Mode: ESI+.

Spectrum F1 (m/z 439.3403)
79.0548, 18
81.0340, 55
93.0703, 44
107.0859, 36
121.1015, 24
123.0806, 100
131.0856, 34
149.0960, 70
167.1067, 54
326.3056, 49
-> Formula C26H46O5 ([M+H]+), rings plus double bonds: 4. No structure assigned. tR 486 s.
Assigned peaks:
  79.0548 C6H7+
  81.0340 C5H5O+
  93.0703 C7H9+
  107.0859 C8H11+
  121.1015 C9H13+
  123.0806 C8H11O+
  131.0856 C10H11+
  149.0960 C10H13O+
  167.1067 C10H15O2+

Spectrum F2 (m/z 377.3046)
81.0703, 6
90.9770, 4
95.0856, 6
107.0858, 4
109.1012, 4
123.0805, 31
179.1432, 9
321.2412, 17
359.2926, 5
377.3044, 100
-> Ion formula C24H41O3+; adduct and structure open. Confidence 0.99. tR 488 s.
Assigned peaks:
  81.0703 C6H9+
  95.0856 C7H11+
  107.0858 C8H11+
  109.1012 C8H13+
  123.0805 C8H11O+
  179.1432 C12H19O+
  377.3044 precursor
Candidates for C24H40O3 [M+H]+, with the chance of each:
  CCCCCc1oc(C=CCCCCCCCCCCC(=O)O)c(C)c1C (in silico): 0.17
  other: 0.83

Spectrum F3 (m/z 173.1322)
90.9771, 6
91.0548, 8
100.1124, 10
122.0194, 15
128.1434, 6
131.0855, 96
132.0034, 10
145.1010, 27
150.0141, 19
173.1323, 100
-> Ion formula C13H17+; adduct and structure open. Confidence 1.00. tR 482 s.
Assigned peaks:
  91.0548 C7H7+ loss of C6H10
  131.0855 C10H11+ loss of C3H6
  145.1010 C11H13+ loss of C2H4
  173.1323 precursor
Candidates, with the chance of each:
  4,6,7-trimethyl-1,2,3,4-tetrahydronaphthalen-1-ol, Cc1cc2c(cc1C)C(O)CCC2C as [M+H-H2O]+: 0.05
  2,2,4,7-tetramethyl-1,3-dihydroinden-1-ol, Cc1ccc(C)c2c1CC(C)(C)C2O as [M+H-H2O]+: 0.04
  1,1,6-Trimethyl-1,2-dihydronaphthalene, Cc1ccc2c(c1)C=CCC2(C)C as [M+H]+: 0.03
  other: 0.88

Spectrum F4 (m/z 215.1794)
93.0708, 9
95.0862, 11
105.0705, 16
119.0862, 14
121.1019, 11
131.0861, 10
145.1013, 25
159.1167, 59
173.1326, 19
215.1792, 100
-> Ion formula C16H23+; adduct and structure open. Confidence 1.00. tR 481 s.
Assigned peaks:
  93.0708 C7H9+
  95.0862 C7H11+
  105.0705 C8H9+
  119.0862 C9H11+ loss of C7H12
  121.1019 C9H13+ loss of C7H10
  131.0861 C10H11+ loss of C6H12
  145.1013 C11H13+ loss of C5H10
  159.1167 C12H15+ loss of C4H8
  173.1326 C13H17+ loss of C3H6
  215.1792 precursor

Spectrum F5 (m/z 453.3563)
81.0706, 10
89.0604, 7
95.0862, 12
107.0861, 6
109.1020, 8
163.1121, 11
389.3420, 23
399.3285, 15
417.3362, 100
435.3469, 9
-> Ion formula C27H49O5+; adduct and structure open. Confidence 0.98. tR 520 s.
Assigned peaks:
  81.0706 C6H9+
  95.0862 C7H11+
  107.0861 C8H11+
  109.1020 C8H13+
  163.1121 C11H15O+
  389.3420 C26H45O2+ loss of CH2O2 + H2O
  417.3362 C27H45O3+ loss of 2 H2O
  435.3469 C27H47O4+ loss of H2O

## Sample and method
Organism or sample type: Stachytarpheta cayennensis
Mass spectrometer: Q Exactive
Run details: latitude and longitude as deposited: 21.64 N, 158.07 W; extract: methanol-water (4:1); material: plant; method: C18 reverse phase, positive mode, Q Exactive
Data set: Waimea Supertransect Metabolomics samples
